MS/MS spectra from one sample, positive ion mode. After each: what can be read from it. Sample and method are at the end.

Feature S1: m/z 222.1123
222.112 / 100 C12H16NO3+ (precursor)
178.122 / 37 C11H16NO+ (CO2 lost)
163.039 / 29 C9H7O3+ (C3H9N lost)
160.067 / 6
135.044 / 38 C8H7O2+ (C4H9NO lost)
119.049 / 42 C8H7O+ (C4H9NO2 lost)
118.041 / 15 C8H6O+•
107.049 / 11 C7H7O+ (C5H9NO2 lost)
67.067 / 5
59.073 / 6
58.065 / 57 C3H8N+ (C9H8O3 lost)
-> The ion is C12H16NO3+. Confidence 1.00. Elutes at 171 s.

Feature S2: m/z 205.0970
205.097 / 2 C11H13N2O2+ (precursor)
188.070 / 100 C11H10NO2+ (NH3 lost)
170.060 / 7 C11H8NO+ (H2O + NH3 lost)
160.075 / 2 C10H10NO+ (CH3NO lost)
159.092 / 11 C10H11N2+ tryptophan immonium
146.060 / 95 C9H8NO+ (C2H5NO lost)
144.081 / 22 C10H10N+ (CH3NO2 lost)
143.073 / 6
142.065 / 4 C10H8N+ (CH5NO2 lost)
132.081 / 11 C9H10N+ (C2H3NO2 lost)
130.065 / 3 C9H8N+ indolylmethyl (quinolinium)
118.065 / 42 C8H8N+ (C3H5NO2 lost)
117.070 / 2 C9H9+ (C2H4N2O2 lost)
117.057 / 2
115.054 / 2 C9H7+ (C2H6N2O2 lost)
74.024 / 2 C2H4NO2+ (C9H9N lost)
-> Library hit: Tryptophan; C11H12N2O2; [M+H]+; NC(Cc1c[nH]c2ccccc12)C(=O)O. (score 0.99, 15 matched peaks). Elutes at 172 s.

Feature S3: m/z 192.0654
192.065 / 11 C10H10NO3+ (precursor)
174.055 / 80 C10H8NO2+ (H2O lost)
164.070 / 20 C9H10NO2+ (CO lost)
162.055 / 6 C9H8NO2+ (CH2O lost)
146.060 / 100 C9H8NO+ (CH2O2 lost)
119.049 / 5 C8H7O+ (C2H3NO2 lost)
118.065 / 21 C8H8N+ (C2H2O3 lost)
117.057 / 5
91.062 / 9
91.054 / 9 C7H7+ (C3H3NO3 lost)
-> Ion C10H10NO3+, likely [M+H]+ of C10H9NO3; structure open. Confidence 0.70. Elutes at 172 s.

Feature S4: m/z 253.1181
253.118 / 18 C12H17N2O4+ (precursor)
235.108 / 4 C12H15N2O3+ (H2O lost)
207.112 / 17 C11H15N2O2+ (CH2O2 lost)
166.086 / 64 C9H12NO2+ (C3H5NO2 lost)
162.091 / 2 C10H12NO+ (C2H5NO3 lost)
160.075 / 1
149.059 / 2 C9H9O2+ (C3H8N2O2 lost)
144.081 / 2 C10H10N+ (C2H7NO4 lost)
132.081 / 1
131.049 / 2 C9H7O+ (C3H10N2O3 lost)
120.081 / 100 C8H10N+ (C4H7NO4 lost)
107.049 / 1
103.054 / 3
87.055 / 3 C3H7N2O+ (C9H10O3 lost)
60.045 / 71 C2H6NO+ (C10H11NO3 lost)
-> C12H16N2O4, [M+H]+: Ser-phe or an isomer (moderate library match). NC(CO)C(=O)NC(Cc1ccccc1)C(=O)O. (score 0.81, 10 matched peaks). Elutes at 172 s.

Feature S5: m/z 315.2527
270.208 / 7
259.189 / 37
203.128 / 100 C10H19O4+ (C8H16 lost)
185.118 / 6 C10H17O3+ (C8H18O lost)
161.795 / 6
149.096 / 7 C10H13O+ (C8H22O3 lost)
139.112 / 47 C9H15O+ (C9H20O3 lost)
121.101 / 55 C9H13+ (C9H22O4 lost)
97.101 / 16 C7H13+
97.065 / 14 C6H9O+
95.085 / 9 C7H11+
93.070 / 16 C7H9+
81.070 / 28 C6H9+
79.054 / 8 C6H7+
69.070 / 32 C5H9+
69.067 / 6
67.054 / 8 C5H7+
62.922 / 5
57.070 / 9 C4H9+
55.054 / 13 C4H7+
-> C18H34O4, seen as [M+H]+. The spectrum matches Dibutyl sebacate, CCCCOC(=O)CCCCCCCCC(=O)OCCCC (MSI level 2). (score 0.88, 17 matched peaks). Elutes at 172 s.

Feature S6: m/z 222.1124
222.112 / 100 C12H16NO3+ (precursor)
178.122 / 30 C11H16NO+ (CO2 lost)
176.070 / 26 C10H10NO2+ (C2H6O lost)
163.039 / 34 C9H7O3+ (C3H9N lost)
158.060 / 15 C10H8NO+ (C2H8O2 lost)
135.044 / 33 C8H7O2+ (C4H9NO lost)
130.065 / 14 C9H8N+ (C3H8O3 lost)
120.837 / 7
119.049 / 45 C8H7O+ (C4H9NO2 lost)
118.041 / 20 C8H6O+•
107.049 / 13 C7H7O+ (C5H9NO2 lost)
59.073 / 6
58.065 / 51 C3H8N+ (C9H8O3 lost)
-> The ion is C12H16NO3+. Confidence 1.00. Elutes at 174 s.

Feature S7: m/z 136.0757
136.075 / 100 C8H10NO+ (precursor)
119.049 / 11 C8H7O+ (NH3 lost)
119.035 / 12
118.065 / 76 C8H8N+ (H2O lost)
105.070 / 25
55.935 / 8
53.939 / 8
-> The ion is C8H10NO+. Possibly formed in the source. Confidence 1.00. Elutes at 175 s.

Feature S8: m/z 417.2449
417.245 / 100 C17H33N6O6+ (precursor)
230.241 / 7
175.119 / 16 C6H15N4O2+
170.203 / 6
148.811 / 6
130.049 / 7 C5H8NO3+
116.070 / 7 C5H10NO2+
112.087 / 7 C5H10N3+
109.129 / 6
102.055 / 6 C4H8NO2+
86.096 / 98 C5H12N+
84.055 / 6 C3H6N3+
70.065 / 25 C4H8N+
69.070 / 6 C5H9+
60.056 / 7
-> Ion C17H33N6O6+, likely [M+H]+ of C17H32N6O6; structure open. Likely class: Polypeptides. Confidence 0.95. Elutes at 175 s.

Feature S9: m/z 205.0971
205.097 / 2 C11H13N2O2+ (precursor)
188.070 / 100 C11H10NO2+ (NH3 lost)
181.951 / 2
170.060 / 8 C11H8NO+ (H2O + NH3 lost)
163.940 / 1
159.091 / 10 C10H11N2+ tryptophan immonium
146.060 / 85 C9H8NO+ (C2H5NO lost)
144.081 / 21 C10H10N+ (CH3NO2 lost)
143.073 / 5
142.065 / 4 C10H8N+ (CH5NO2 lost)
132.081 / 11 C9H10N+ (C2H3NO2 lost)
130.065 / 3 C9H8N+ indolylmethyl (quinolinium)
118.065 / 38 C8H8N+ (C3H5NO2 lost)
117.070 / 3 C9H9+ (C2H4N2O2 lost)
117.057 / 2
115.054 / 2 C9H7+ (C2H6N2O2 lost)
74.024 / 2 C2H4NO2+ (C9H9N lost)
55.935 / 2
-> Neutral formula C11H12N2O2 ([M+H]+); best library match Tryptophan, SMILES c12ccccc1c(CC(N)C(=O)O)c[nH]2. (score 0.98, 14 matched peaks). Elutes at 175 s.

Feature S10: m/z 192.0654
192.065 / 8 C10H10NO3+ (precursor)
174.055 / 67 C10H8NO2+ (H2O lost)
164.070 / 15 C9H10NO2+ (CO lost)
162.055 / 4
156.044 / 3
150.054 / 3
147.044 / 1
146.060 / 100 C9H8NO+ (CH2O2 lost)
136.076 / 3
132.044 / 4
119.049 / 2
118.065 / 21 C8H8N+ (C2H2O3 lost)
117.057 / 6
116.930 / 1
91.066 / 8
81.036 / 2
65.039 / 2
-> Ion C10H10NO3+, likely [M+H]+ of C10H9NO3; structure open. Confidence 0.70. Elutes at 175 s.

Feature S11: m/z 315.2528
259.191 / 41 C14H27O4+ (C4H8 lost)
203.128 / 100 C10H19O4+ (C8H16 lost)
167.106 / 7 C10H15O2+ (C8H20O2 lost)
157.123 / 7 C9H17O2+ (C9H18O2 lost)
149.096 / 8 C10H13O+ (C8H22O3 lost)
139.112 / 51 C9H15O+ (C9H20O3 lost)
131.085 / 10 C10H11+ (C8H24O4 lost)
121.101 / 54 C9H13+ (C9H22O4 lost)
121.093 / 9
107.131 / 6
97.101 / 23 C7H13+
97.065 / 15 C6H9O+
95.085 / 15 C7H11+
93.070 / 24 C7H9+
83.049 / 9 C5H7O+
81.070 / 24 C6H9+
79.054 / 12 C6H7+
69.070 / 40 C5H9+
67.054 / 9 C5H7+
57.070 / 8 C4H9+
55.054 / 19 C4H7+
-> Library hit: Dibutyl sebacate; C18H34O4; [M+H]+; CCCCOC(=O)CCCCCCCCC(=O)OCCCC. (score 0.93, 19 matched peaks). Elutes at 176 s.

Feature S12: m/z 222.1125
222.112 / 100 C12H16NO3+ (precursor)
178.122 / 22 C11H16NO+ (CO2 lost)
176.070 / 18 C10H10NO2+ (C2H6O lost)
163.039 / 34 C9H7O3+ (C3H9N lost)
158.059 / 11 C10H8NO+ (C2H8O2 lost)
155.919 / 6
143.118 / 11
135.044 / 31 C8H7O2+ (C4H9NO lost)
119.049 / 40 C8H7O+ (C4H9NO2 lost)
118.041 / 11 C8H6O+•
107.049 / 16 C7H7O+ (C5H9NO2 lost)
86.096 / 16 C5H12N+ (C7H4O3 lost)
70.065 / 12 C4H8N+ (C8H8O3 lost)
58.065 / 47 C3H8N+ (C9H8O3 lost)
-> The ion is C12H16NO3+. Confidence 1.00. Elutes at 178 s.

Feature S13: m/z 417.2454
417.245 / 86 C17H33N6O6+ (precursor)
279.945 / 6
175.119 / 16 C6H15N4O2+
158.092 / 10 C6H12N3O2+
156.113 / 9 C7H14N3O+
155.119 / 7 C8H15N2O+
153.844 / 6
116.070 / 17 C5H10NO2+
91.068 / 12
86.096 / 100 C5H12N+
78.972 / 5
70.065 / 41 C4H8N+
69.070 / 8 C5H9+
60.044 / 7 C2H6NO+
51.029 / 4
-> Ion C17H33N6O6+, likely [M+H]+ of C17H32N6O6; structure open. Confidence 0.96. Elutes at 179 s.

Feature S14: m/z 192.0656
192.066 / 7 C10H10NO3+ (precursor)
174.055 / 74 C10H8NO2+ (H2O lost)
164.071 / 17 C9H10NO2+ (CO lost)
162.055 / 4 C9H8NO2+ (CH2O lost)
156.044 / 2
146.060 / 100 C9H8NO+ (CH2O2 lost)
132.044 / 3
120.837 / 2
118.065 / 19 C8H8N+ (C2H2O3 lost)
117.057 / 4
106.065 / 4
91.066 / 2
86.060 / 2
-> Ion C10H10NO3+, likely [M+H]+ of C10H9NO3; structure open. Confidence 0.70. Elutes at 179 s.

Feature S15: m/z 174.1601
174.160 / 8 C8H20N3O+ (precursor)
146.060 / 11
139.075 / 2
131.933 / 1
129.102 / 100 C6H13N2O+ (C2H7N lost)
118.065 / 3
103.123 / 5 C5H15N2+ (C3H5NO lost)
101.071 / 2
91.069 / 2
91.054 / 1
86.096 / 12 C5H12N+ (C3H8N2O lost)
86.060 / 1
66.901 / 1
66.046 / 2
58.066 / 6 C3H8N+ (C5H12N2O lost)
-> The ion is C8H20N3O+. Confidence 1.00. Elutes at 181 s.
Candidates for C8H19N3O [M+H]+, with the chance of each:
- 1-[3-(dimethylamino)propyl]-3-ethylurea, CCNC(=O)NCCCN(C)C: 0.20
- none of these: 0.80

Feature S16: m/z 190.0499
190.049 / 25 C10H8NO3+ (precursor)
172.038 / 3 C10H6NO2+ (H2O lost)
166.942 / 1
162.055 / 100 C9H8NO2+ (CO lost)
144.044 / 3 C9H6NO+ (CH2O2 lost)
137.060 / 2
134.060 / 32 C8H8NO+ (C2O2 lost)
121.966 / 3
116.049 / 3 C8H6N+ (C2H2O3 lost)
106.065 / 12 C7H8N+ (C3O3 lost)
95.049 / 2
91.055 / 1 C7H7+ (C3HNO3 lost)
79.054 / 6
72.081 / 1
-> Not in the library, but it fragments like 6-Amino-2H-chromen-2-one (Nc1ccc2oc(=O)ccc2c1) offset by +27.9949 = +CO. Likely C10H7NO3, observed as [M+H]+. The formula is firmer than the structure. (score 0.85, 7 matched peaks). Elutes at 181 s.

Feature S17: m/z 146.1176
146.117 / 4 C7H16NO2+ (precursor)
128.070 / 1
119.975 / 1
118.968 / 2
118.065 / 10
100.112 / 5 C6H14N+ (CH2O2 lost)
100.076 / 2
100.022 / 1
91.054 / 2
86.096 / 100 C5H12N+ (C2H4O2 lost)
86.060 / 1
72.081 / 6 C4H10N+ (C3H6O2 lost)
69.070 / 12 C5H9+ (C2H7NO2 lost)
58.065 / 2
-> The ion is C7H16NO2+. Confidence 1.00. Elutes at 182 s.

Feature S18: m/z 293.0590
293.059 / 57 C13H13N2O4S+ (precursor)
275.048 / 13 C13H11N2O3S+ (H2O lost)
247.052 / 9
229.043 / 8 C12H9N2OS+ (CH2O2 + H2O lost)
221.038 / 6 C10H9N2O2S+ (C3H4O2 lost)
214.074 / 4
204.011 / 6 C10H6NO2S+ (C3H7NO2 lost)
203.027 / 9 C10H7N2OS+ (C3H6O3 lost)
189.066 / 10 C10H9N2O2+ (C3H4O2S lost)
188.058 / 8
185.072 / 5 C11H9N2O+ (C2H4O3S lost)
171.055 / 8 C10H7N2O+ (C3H6O3S lost)
162.055 / 100 C9H8NO2+ (C4H5NO2S lost)
146.059 / 5 C9H8NO+ (C4H5NO3S lost)
134.060 / 13 C8H8NO+ (C5H5NO3S lost)
112.087 / 12
86.096 / 3
86.006 / 5 C3H4NS+
70.065 / 33 C4H8N+
66.906 / 3
63.921 / 3
58.995 / 6 C2H3S+
-> The ion is C13H13N2O4S+. Likely class: Carboxylic acids and derivatives. Confidence 0.95. Elutes at 183 s.
Candidates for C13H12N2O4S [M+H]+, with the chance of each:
- O=C(O)C1CSC(C(O)c2c[nH]c3ccc(O)cc23)=N1 (in silico): 0.10
- none of these: 0.90

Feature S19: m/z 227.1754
227.175 / 100 C12H23N2O2+ (precursor)
209.165 / 17 C12H21N2O+ (H2O lost)
162.967 / 5
114.091 / 32 C6H12NO+ (C6H11NO lost)
96.081 / 34 C6H10N+ (C6H13NO2 lost)
79.054 / 12 C6H7+ (C6H16N2O2 lost)
69.070 / 13 C5H9+ (C7H14N2O2 lost)
55.054 / 5 C4H7+ (C8H16N2O2 lost)
-> The ion is C12H23N2O2+. Confidence 0.99. Elutes at 183 s.

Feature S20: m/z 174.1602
174.160 / 6 C8H20N3O+ (precursor)
146.060 / 16
129.102 / 100 C6H13N2O+ (C2H7N lost)
118.065 / 4
103.123 / 8 C5H15N2+ (C3H5NO lost)
97.065 / 2
91.064 / 2
86.096 / 14 C5H12N+ (C3H8N2O lost)
58.065 / 8 C3H8N+ (C5H12N2O lost)
-> The ion is C8H20N3O+. Confidence 1.00. Elutes at 184 s.
Candidates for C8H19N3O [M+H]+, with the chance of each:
- 1-[3-(dimethylamino)propyl]-3-ethylurea, CCNC(=O)NCCCN(C)C: 0.20
- none of these: 0.80

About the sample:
Source: Mus musculus
MS platform: Q Exactive
Study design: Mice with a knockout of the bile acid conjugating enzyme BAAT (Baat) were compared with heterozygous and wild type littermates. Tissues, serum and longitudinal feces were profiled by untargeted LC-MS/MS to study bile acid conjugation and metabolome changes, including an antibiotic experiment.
Extract: 70% methanol
Genotype: Baat knockout
Material: feces
Title: BAAT knockout mouse metabolome
